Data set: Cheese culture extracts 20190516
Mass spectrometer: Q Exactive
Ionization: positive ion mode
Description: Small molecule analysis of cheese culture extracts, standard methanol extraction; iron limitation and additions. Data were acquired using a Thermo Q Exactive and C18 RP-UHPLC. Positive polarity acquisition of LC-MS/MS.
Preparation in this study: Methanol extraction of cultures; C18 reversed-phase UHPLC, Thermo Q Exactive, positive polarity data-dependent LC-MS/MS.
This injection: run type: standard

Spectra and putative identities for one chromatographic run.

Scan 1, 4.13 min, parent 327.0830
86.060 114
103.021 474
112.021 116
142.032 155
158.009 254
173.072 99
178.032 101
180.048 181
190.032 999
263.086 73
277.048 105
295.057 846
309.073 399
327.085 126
Ion C14H19N2O3S2+, likely [M+H]+ of C14H18N2O3S2; structure open. (p = 1.00).
Chance of each structure for C14H18N2O3S2 [M+H]+: COC(O)C1CSC(C2CSC(c3ccccc3O)=N2)N1 (in silico) (0.20) | other (0.80)

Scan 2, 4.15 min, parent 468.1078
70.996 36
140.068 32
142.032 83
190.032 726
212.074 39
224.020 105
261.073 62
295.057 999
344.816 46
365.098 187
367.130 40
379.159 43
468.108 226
Ion C20H26N3O4S3+, likely [M+H]+ of C20H25N3O4S3; structure open. Class: Carboxylic acids and derivatives. (p = 0.93).
Chance of each structure for C20H25N3O4S3 [M+H]+: CC(C)(C1=NC(C(=O)O)CS1)C(O)C1CSC(C2CSC(c3ccccc3O)=N2)N1 (in silico) (0.13) | CC(C1=NC(C)(C(=O)O)CS1)C(O)C1CSC(C2CSC(c3ccccc3O)=N2)N1 (in silico) (0.06) | COC(=O)C1(C)CSC(CC(O)C2CSC(C3CSC(c4ccccc4O)=N3)N2)=N1 (in silico) (0.04) | other (0.77)

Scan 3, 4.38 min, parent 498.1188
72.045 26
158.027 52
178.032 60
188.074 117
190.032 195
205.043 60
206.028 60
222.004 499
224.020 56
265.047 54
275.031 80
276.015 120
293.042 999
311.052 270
Ion C21H28N3O5S3+, likely [M+H]+ of C21H27N3O5S3; structure open. (p = 0.97)

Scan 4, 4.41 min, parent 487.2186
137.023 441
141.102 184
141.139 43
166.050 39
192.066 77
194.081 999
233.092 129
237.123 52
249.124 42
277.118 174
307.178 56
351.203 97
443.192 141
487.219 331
Ion C24H31N4O7+, likely [M+H]+ of C24H30N4O7; structure open. (p = 0.96).
Chance of each structure: CC1OC(c2cccc(O)c2O)=NC1C(=O)NCCCNCCCNC(=O)c1cccc(O)c1O as [M+H]+ (in silico) (0.19) | CC(O)C(NC(=O)c1cccc(O)c1O)C(=O)NCCCNCCCNC(=O)c1cccc(O)c1O as [M+H-H2O]+ (0.06) | other (0.75)

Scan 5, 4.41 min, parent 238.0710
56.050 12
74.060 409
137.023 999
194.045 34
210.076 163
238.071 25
Tentative composition C11H12NO5+. (p = 0.63).
Chance of each structure for C11H11NO5 [M+H]+: CC1OC(c2cccc(O)c2O)=NC1C(=O)O (0.07) | CC1OC(=O)C1NC(=O)c1cccc(O)c1O (0.04) | other (0.89)

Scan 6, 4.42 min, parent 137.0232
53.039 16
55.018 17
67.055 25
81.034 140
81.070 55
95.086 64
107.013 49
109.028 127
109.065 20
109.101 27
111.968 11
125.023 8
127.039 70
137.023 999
Composition C7H5O3+; not identified further. (p = 1.00)

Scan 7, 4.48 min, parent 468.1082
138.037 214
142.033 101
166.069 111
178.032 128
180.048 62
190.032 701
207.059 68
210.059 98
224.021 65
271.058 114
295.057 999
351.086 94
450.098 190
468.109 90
Ion C20H26N3O4S3+, likely [M+H]+ of C20H25N3O4S3; structure open. (p = 0.95)

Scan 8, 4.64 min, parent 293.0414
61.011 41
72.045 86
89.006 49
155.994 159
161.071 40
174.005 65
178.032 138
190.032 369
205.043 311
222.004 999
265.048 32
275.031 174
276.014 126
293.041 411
Composition C13H13N2O2S2+; not identified further. (p = 0.99)

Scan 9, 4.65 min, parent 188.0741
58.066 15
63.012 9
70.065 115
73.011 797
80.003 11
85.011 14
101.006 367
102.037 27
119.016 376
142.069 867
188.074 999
Composition C8H14NO2S+; not identified further. Class: Carboxylic acids and derivatives. (p = 1.00)

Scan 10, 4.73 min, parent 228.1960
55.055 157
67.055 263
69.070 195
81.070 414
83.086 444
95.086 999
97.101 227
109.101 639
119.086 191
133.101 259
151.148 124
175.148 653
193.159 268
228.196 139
Composition C13H26NO2+; not identified further. Class: Fatty Acyls. (p = 1.00)

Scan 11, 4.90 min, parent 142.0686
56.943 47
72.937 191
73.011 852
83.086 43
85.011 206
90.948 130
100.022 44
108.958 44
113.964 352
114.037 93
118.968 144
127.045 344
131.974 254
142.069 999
Composition C7H12NS+; not identified further. (p = 1.00).
Chance of each structure: 2-Isopropyl-4-methylthiazole, Cc1csc(C(C)C)n1 as [M+H]+ (0.13) | 2-ethyl-3,5-dimethyl-1,3-thiazol-3-ium, CCc1sc(C)c[n+]1C as [M]+ (0.07) | other (0.80)

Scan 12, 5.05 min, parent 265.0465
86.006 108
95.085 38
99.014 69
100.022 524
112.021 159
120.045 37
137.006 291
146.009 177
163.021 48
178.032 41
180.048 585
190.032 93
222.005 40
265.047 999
Ion C12H13N2OS2+, likely [M+H]+ of C12H12N2OS2; structure open. (p = 0.98).
Chance of each structure for C12H12N2OS2 [M+H]+: Oc1ccccc1C1=NC(C2N=CCS2)CS1 (in silico) (0.15) | other (0.85)

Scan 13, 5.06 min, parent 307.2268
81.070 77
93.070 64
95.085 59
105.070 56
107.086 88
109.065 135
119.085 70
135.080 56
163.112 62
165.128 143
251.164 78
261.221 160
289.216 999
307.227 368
Composition C19H31O3+; not identified further. (p = 1.00)

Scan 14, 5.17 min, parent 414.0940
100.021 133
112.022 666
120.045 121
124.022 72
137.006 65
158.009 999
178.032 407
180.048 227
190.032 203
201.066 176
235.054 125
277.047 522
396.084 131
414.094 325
Ion C20H20N3O3S2+, likely [M+H]+ of C20H19N3O3S2; structure open. (p = 0.94)

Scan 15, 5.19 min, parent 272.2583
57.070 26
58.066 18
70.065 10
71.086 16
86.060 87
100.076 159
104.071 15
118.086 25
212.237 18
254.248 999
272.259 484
Ion C16H34NO2+, likely [M+H]+ of C16H33NO2; structure open. (p = 0.81).
Chance of each structure for C16H33NO2 [M+H]+: CCCCCCCCCCCCN1CCOC(O)C1 (in silico) (0.11) | other (0.89)

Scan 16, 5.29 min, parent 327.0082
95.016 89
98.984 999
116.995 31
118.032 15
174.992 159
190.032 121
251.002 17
Composition C9H19Cl3O4P+; not identified further. (p = 0.97)

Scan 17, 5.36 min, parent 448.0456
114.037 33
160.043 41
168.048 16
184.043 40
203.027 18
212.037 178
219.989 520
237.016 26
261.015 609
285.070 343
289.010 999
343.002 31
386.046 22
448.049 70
Ion C19H18N3O4S3+, likely [M+H]+ of C19H17N3O4S3; structure open. (p = 0.97)

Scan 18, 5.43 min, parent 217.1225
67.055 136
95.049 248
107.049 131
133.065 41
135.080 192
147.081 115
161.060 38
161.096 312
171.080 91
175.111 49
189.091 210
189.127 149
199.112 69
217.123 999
Composition C14H17O2+; not identified further. (p = 0.99)

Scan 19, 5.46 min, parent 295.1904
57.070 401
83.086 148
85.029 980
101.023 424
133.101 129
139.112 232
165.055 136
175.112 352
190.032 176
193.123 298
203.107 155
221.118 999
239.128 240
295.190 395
Ion C17H27O4+, likely [M+H]+ of C17H26O4; structure open. (p = 0.88)

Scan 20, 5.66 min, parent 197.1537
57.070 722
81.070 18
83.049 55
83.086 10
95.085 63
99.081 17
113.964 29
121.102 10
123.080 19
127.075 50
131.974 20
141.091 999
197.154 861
Composition C12H21O2+; not identified further. (p = 1.00)

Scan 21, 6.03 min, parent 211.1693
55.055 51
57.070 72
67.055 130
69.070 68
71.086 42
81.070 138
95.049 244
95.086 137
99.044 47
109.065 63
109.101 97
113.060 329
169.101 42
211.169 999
Composition C13H23O2+; not identified further. (p = 0.98)

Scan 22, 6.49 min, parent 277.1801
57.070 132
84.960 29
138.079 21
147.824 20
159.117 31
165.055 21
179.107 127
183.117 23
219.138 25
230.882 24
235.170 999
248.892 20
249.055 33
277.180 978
Composition C17H25O3+; not identified further. (p = 0.99)

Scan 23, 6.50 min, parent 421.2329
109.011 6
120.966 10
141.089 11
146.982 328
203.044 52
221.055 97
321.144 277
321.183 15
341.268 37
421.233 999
Ion C18H39NaO7P+, likely [M+Na]+ of C18H39O7P; structure open. (p = 1.00).
Chance of each structure for C18H39O7P [M+Na]+: Tri(butoxyethyl)phosphate, CCCCOCCOP(=O)(OCCOCCCC)OCCOCCCC (0.17) | other (0.83)

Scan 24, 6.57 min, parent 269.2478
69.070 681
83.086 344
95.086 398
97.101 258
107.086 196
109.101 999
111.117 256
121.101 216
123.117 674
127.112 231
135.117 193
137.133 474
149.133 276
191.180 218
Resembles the [M+H]+ spectrum of FA 16:1 (m/z 255.2319); the precursor differs by +CH2. 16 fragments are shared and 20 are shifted. Formula C17H32O2, [M+H]+. Likely change: one more CH2 (methylated form or homolog). Treat the relationship as a lead only.

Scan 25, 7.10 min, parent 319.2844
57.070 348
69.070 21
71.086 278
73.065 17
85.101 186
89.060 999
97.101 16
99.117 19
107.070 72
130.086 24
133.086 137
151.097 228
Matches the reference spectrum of Triethylene Glycol Monododecyl Ether. Formula C18H38O4, ion [M+H]+, structure CCCCCCCCCCCCOCCOCCOCCO. Branching and double-bond position are not determined by this spectrum.

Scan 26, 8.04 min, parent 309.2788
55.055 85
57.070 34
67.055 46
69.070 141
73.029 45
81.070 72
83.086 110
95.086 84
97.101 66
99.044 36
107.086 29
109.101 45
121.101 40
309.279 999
Composition C20H37O2+; not identified further. (p = 1.00)

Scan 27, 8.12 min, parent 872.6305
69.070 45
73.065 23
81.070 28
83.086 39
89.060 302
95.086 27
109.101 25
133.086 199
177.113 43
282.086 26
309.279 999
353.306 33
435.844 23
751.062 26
Ion C44H90NO15+, likely [M+NH4]+ of C44H86O15; structure open. (p = 0.92).
Chance of each structure for C44H86O15 [M+NH4]+: CCCCCCCCC=CCCCCCCCC(=O)OCCOCCOCCOCCOCCOCCOCCOCCOCCOCCOCCOCCOCCO (in silico) (0.20) | other (0.80)

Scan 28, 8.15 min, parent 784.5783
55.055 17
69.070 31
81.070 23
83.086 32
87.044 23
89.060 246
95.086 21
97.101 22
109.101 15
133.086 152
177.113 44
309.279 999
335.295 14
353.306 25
Ion C40H82NO13+, likely [M+NH4]+ of C40H78O13; structure open. (p = 0.98).
Chance of each structure for C40H78O13 [M+NH4]+: CCCCCCCCC=CCCCCCCCC(=O)OCCOCCOCCOCCOCCOCCOCCOCCOCCOCCOCCO (in silico) (0.20) | other (0.80)

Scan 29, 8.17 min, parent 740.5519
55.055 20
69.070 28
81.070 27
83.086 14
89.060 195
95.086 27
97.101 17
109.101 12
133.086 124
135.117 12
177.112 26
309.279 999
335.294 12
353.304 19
Ion C38H78NO12+, likely [M+NH4]+ of C38H74O12; structure open. (p = 0.99).
Chance of each structure for C38H74O12 [M+NH4]+: CCCCCCCCC=CCCCCCCCC(=O)OCCOCCOCCOCCOCCOCCOCCOCCOCCOCCO (in silico) (0.22) | other (0.78)

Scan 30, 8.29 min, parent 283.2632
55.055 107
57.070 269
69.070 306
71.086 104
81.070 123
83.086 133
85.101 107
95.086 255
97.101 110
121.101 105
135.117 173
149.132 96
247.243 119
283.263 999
Composition C18H35O2+; not identified further. (p = 1.00)

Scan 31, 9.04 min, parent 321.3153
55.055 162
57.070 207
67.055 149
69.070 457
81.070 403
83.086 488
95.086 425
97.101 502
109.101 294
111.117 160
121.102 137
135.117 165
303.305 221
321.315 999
Composition C22H41O+; not identified further. Class: Fatty Acyls. (p = 1.00)

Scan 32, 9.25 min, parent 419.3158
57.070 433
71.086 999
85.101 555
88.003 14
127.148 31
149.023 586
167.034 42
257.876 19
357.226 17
Formula only (level 4): ion C26H43O4+; adduct uncertain.
